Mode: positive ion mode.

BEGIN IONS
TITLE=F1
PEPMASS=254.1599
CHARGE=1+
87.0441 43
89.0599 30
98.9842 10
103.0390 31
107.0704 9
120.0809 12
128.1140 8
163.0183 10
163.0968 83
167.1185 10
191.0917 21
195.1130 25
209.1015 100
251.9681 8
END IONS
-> Ion formula C10H24NO6+; adduct and structure open. Confidence 0.98. Retention 3.5 min. CE 30.

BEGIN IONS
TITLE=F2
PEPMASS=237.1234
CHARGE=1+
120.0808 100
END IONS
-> C12H17N2O3+; most likely C12H16N2O3 as [M+H]+. No structure assigned. Class: Carboxylic acids and derivatives. Confidence 0.97. Retention 3.7 min. CE 30.

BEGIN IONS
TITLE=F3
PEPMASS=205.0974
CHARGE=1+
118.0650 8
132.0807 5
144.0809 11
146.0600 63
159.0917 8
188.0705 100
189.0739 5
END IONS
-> Main product ions: 188.0705 C11H10NO2+, 146.0600 C9H8NO+. C11H12N2O2, seen as [M+H]+. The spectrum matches Tryptophan, OC(=O)C(N)Cc1c[nH]c2ccccc12 (MSI level 2). Alternative with the same formula: O=C(O)CNCc1c[nH]c2ccccc12. Belongs to Organoheterocyclic compounds > Indoles and derivatives. Retention 3.8 min. CE 30.

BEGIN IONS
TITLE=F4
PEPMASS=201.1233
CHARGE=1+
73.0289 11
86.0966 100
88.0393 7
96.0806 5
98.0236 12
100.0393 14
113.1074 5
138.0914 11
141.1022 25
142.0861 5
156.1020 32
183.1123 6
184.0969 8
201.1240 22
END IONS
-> Main product ions: 156.1020 C8H14NO2+, 86.0966 C5H12N+. Ion formula C9H17N2O3+; adduct and structure open. Confidence 0.98. Retention 3.8 min. CE 30.

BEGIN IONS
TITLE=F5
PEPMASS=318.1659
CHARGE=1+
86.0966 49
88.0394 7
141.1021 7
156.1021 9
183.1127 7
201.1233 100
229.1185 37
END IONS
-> C13H24N3O6+; most likely C13H23N3O6 as [M+H]+. No structure assigned. Class: Polypeptides. Confidence 1.00. Retention 3.9 min. CE 30.
Structure candidates for C13H23N3O6 [M+H]+, most likely first: Asp-Ile-Ala, CCC(C)C(NC(=O)C(N)CC(=O)O)C(=O)NC(C)C(=O)O 12%; Asp-Leu-Ala, CC(C)CC(NC(=O)C(N)CC(=O)O)C(=O)NC(C)C(=O)O 11%; something else 77%

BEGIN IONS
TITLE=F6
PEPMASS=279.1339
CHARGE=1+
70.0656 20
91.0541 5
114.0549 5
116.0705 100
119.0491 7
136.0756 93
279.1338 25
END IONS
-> Fragments: 136.0756 C8H10NO+, 119.0491 C8H7O+, 116.0705 C5H10NO2+, 114.0549 C5H8NO2+, 91.0541 C7H7+, 70.0656 C4H8N+. C14H18N2O4, seen as [M+H]+. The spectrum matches tyrosyl-proline, NC(Cc1ccc(O)cc1)C(=O)N1CCCC1C(=O)O (MSI level 2). Compound class: Organic acids and derivatives / Carboxylic acids and derivatives. Retention 4.0 min. CE 30.

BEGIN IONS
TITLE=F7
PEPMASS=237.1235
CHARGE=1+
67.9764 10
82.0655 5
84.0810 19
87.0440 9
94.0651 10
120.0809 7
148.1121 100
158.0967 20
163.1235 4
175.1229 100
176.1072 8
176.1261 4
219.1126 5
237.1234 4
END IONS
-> Assigned ions: 175.1229 C11H15N2+, 158.0967 C11H12N+, 148.1121 C10H14N+, 84.0810 C5H10N+. Ion formula C12H17N2O3+; adduct and structure open. Confidence 1.00. Retention 4.1 min. CE 30.
Structure candidates for C12H18N2O4 [M+H-H2O]+, most likely first: pyrraline, NC(CCCCn1c(C=O)ccc1CO)C(=O)O 25%; something else 75%

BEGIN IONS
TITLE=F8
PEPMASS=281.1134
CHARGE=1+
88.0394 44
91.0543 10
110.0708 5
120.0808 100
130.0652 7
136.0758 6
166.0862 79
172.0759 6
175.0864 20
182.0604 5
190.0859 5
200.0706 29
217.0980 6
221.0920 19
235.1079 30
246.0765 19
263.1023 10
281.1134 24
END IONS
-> The precursor loses CH2O2 (formic acid (or H2O + CO)) to 235.1079. Characteristic ions: 120.0808 phenylalanine immonium. Putatively Asp-Phe (C13H16N2O5, [M+H]+): NC(CC(=O)O)C(O)=NC(Cc1ccccc1)C(=O)O. Compound class: Organic acids and derivatives / Carboxylic acids and derivatives. Retention 4.1 min. CE 30.

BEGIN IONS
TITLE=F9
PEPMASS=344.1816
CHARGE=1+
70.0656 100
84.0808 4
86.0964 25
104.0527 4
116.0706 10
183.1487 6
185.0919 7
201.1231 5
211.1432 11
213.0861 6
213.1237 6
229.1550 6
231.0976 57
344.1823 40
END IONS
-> Peaks explained: 231.0976 C9H15N2O5+, 211.1432 C11H19N2O2+, 185.0919 C8H13N2O3+, 116.0706 C5H10NO2+, 86.0964 C5H12N+, 70.0656 C4H8N+. C15H26N3O6+; most likely C15H25N3O6 as [M+H]+. No structure assigned. Class: Polypeptides. Confidence 0.97. Retention 4.3 min. CE 30.
Structure candidates for C15H25N3O6 [M+H]+, most likely first: Ile-Asp-Pro, CCC(C)C(N)C(=O)NC(CC(=O)O)C(=O)N1CCCC1C(=O)O 49%; Leu-Asp-Pro, CC(C)CC(N)C(=O)NC(CC(=O)O)C(=O)N1CCCC1C(=O)O 11%; something else 40%

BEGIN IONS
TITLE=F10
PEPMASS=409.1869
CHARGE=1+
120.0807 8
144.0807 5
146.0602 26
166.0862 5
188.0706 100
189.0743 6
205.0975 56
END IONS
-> Ion formula C22H25N4O4+; adduct and structure open. Class: Indoles and derivatives. Confidence 0.99. Retention 4.3 min. CE 30.

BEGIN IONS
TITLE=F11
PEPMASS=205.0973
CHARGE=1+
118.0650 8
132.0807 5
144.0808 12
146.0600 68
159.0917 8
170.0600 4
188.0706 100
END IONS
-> Assigned ions: 188.0706 C11H10NO2+, 146.0600 C9H8NO+, 144.0808 C10H10N+. [M+H]+, C11H12N2O2, NC(Cc1c[nH]c2ccccc12)C(=O)O, Tryptophan [level 2] Could also be O=C(O)CNCc1c[nH]c2ccccc12. (Organoheterocyclic compounds > Indoles and derivatives). Retention 4.4 min. CE 30.

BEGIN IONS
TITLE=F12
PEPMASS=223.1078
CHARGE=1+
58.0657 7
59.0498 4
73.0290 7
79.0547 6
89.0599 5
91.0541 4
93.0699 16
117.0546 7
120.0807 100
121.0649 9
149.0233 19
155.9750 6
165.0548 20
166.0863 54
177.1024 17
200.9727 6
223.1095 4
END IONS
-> Tentative: Glycyl-L-phenylalanine (C11H14N2O3, [M+H]+), NCC(=O)NC(Cc1ccccc1)C(=O)O, or a close isomer. Belongs to Carboxylic acids and derivatives. Retention 4.4 min. CE 30.

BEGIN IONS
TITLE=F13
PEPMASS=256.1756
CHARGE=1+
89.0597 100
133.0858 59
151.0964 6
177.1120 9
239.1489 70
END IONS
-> C10H22O6, seen as [M+NH4]+; assigned to pentaethylene glycol, OCCOCCOCCOCCOCCO. Class: Organooxygen compounds. Confidence 0.91. Retention 4.4 min. CE 30.
Structure candidates for C10H22O6 [M+NH4]+, most likely first: pentaethylene glycol, OCCOCCOCCOCCOCCO 91%; something else 9%

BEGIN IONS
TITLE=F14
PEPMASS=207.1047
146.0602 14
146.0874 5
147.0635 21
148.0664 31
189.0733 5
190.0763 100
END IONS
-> No confident match or formula. Retention 4.5 min. CE 30.

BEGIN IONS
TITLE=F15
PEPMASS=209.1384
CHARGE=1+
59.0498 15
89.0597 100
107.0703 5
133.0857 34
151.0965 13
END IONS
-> C9H21O5+; most likely C9H20O5 as [M+H]+. No structure assigned. Class: Organooxygen compounds. Confidence 0.99. Retention 4.5 min. CE 30.
Structure candidates for C9H20O5 [M+H]+, most likely first: 2-[2-[2-(2-hydroxyethoxy)ethoxy]ethoxy]propan-1-ol, CC(CO)OCCOCCOCCO (in silico) 16%; COCCOCCOCCOCCO 6%; something else 78%

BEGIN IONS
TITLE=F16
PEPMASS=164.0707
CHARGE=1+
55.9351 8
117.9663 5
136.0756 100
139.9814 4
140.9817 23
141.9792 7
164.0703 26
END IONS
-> Ion formula C9H10NO2+; adduct and structure open. This ion alone may not settle the call. Confidence 0.98. Retention 4.5 min. CE 30.

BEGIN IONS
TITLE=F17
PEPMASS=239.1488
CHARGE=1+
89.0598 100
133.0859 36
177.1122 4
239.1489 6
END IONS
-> Main product ions: 177.1122 C8H17O4+, 133.0859 C6H13O3+, 89.0598 C4H9O2+. Ion formula C10H23O6+; adduct and structure open. Class: Organooxygen compounds. May be an in-source fragment. Confidence 1.00. Retention 4.5 min. CE 30.

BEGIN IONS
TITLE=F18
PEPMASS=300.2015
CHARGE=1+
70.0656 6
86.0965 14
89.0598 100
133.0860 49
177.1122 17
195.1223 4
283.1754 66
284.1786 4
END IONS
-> Fragments: 283.1754 C12H27O7+, 195.1223 C8H19O5+, 133.0860 C6H13O3+, 89.0598 C4H9O2+. C12H26O7, seen as [M+NH4]+; assigned to Hexaethylene glycol, OCCOCCOCCOCCOCCOCCO. Class: Organooxygen compounds. Confidence 0.93. Retention 4.6 min. CE 30.
Structure candidates for C12H26O7 [M+NH4]+, most likely first: Hexaethylene glycol, OCCOCCOCCOCCOCCOCCO 93%; something else 7%

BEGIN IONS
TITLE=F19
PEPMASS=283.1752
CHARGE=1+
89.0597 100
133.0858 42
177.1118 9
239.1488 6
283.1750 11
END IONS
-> C12H26O7, seen as [M+H]+. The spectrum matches Hexaethylene glycol, OCCOCCOCCOCCOCCOCCO (MSI level 2). Class: Organic oxygen compounds / Organooxygen compounds. Co-elutes with F18, which gives this ion as a fragment: possibly formed in the source. Retention 4.6 min. CE 30.

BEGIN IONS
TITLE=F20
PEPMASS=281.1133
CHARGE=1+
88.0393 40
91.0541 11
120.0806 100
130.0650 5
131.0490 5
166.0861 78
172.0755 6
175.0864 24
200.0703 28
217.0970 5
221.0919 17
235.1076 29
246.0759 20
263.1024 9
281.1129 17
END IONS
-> Losses: CH2O2 (formic acid (or H2O + CO)) to 235.1076. Diagnostic: 120.0806 phenylalanine immonium. C13H16N2O5, seen as [M+H]+. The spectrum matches Asp-Phe, NC(CC(=O)O)C(O)=NC(Cc1ccccc1)C(=O)O (MSI level 2). Class: Organic acids and derivatives / Carboxylic acids and derivatives. Retention 4.7 min. CE 30.

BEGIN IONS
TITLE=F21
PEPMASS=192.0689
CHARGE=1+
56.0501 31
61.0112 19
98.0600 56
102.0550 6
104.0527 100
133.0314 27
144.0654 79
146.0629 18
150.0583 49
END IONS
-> Neutral formula C7H13NO3S ([M+H]+); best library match N-acetyl-dl-methionine, SMILES CSCCC(NC(C)=O)C(=O)O. Ambiguous: CCCC(=O)NC(CS)C(=O)O fits too. Belongs to Organic acids and derivatives > Carboxylic acids and derivatives. Retention 4.7 min. CE 30.

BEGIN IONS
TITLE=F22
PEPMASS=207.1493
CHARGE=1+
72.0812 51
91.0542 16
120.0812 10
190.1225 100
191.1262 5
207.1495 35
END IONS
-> C12H19N2O+; most likely C12H18N2O as [M+H]+. No structure assigned. Class: Benzene and substituted derivatives. Confidence 1.00. Retention 4.8 min. CE 30.
Structure candidates for C12H18N2O [M+H]+, most likely first: N-(4-aminobutyl)-2-phenylacetamide, NCCCCNC(=O)Cc1ccccc1 (in silico) 22%; something else 78%

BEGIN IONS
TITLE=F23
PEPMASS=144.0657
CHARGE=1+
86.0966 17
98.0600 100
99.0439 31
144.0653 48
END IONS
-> Peaks explained: 99.0439 C5H7O2+, 98.0600 C5H8NO+. Ion formula C6H10NO3+; adduct and structure open. May be an in-source fragment. Confidence 0.96. Retention 4.8 min. CE 30.

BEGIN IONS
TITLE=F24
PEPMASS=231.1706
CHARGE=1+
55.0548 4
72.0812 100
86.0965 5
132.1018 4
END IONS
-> Assigned ions: 86.0965 C5H12N+, 72.0812 C4H10N+. C11H23N2O3+; most likely C11H22N2O3 as [M+H]+. No structure assigned. Class: Carboxylic acids and derivatives. Confidence 1.00. Retention 4.8 min. CE 30.
Structure candidates for C11H22N2O3 [M+H]+, most likely first: Valylleucine, CC(C)CC(NC(=O)C(N)C(C)C)C(=O)O 8%; ValylIsoleucine, CCC(C)C(NC(=O)C(N)C(C)C)C(=O)O 5%; something else 87%

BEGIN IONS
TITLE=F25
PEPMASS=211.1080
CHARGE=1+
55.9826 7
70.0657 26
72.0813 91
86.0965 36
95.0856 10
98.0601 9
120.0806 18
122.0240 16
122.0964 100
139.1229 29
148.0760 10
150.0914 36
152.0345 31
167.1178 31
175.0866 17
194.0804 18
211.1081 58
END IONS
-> C10H15N2O3+; most likely C10H14N2O3 as [M+H]+. No structure assigned. Confidence 0.90. Retention 4.9 min. CE 30.
Structure candidates for C10H14N2O3 [M+H]+, most likely first: NCCCCn1c(C=O)ccc1C(=O)O (in silico) 12%; something else 88%

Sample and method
Acquired on: Thermo Scientific Q Exactive Plus
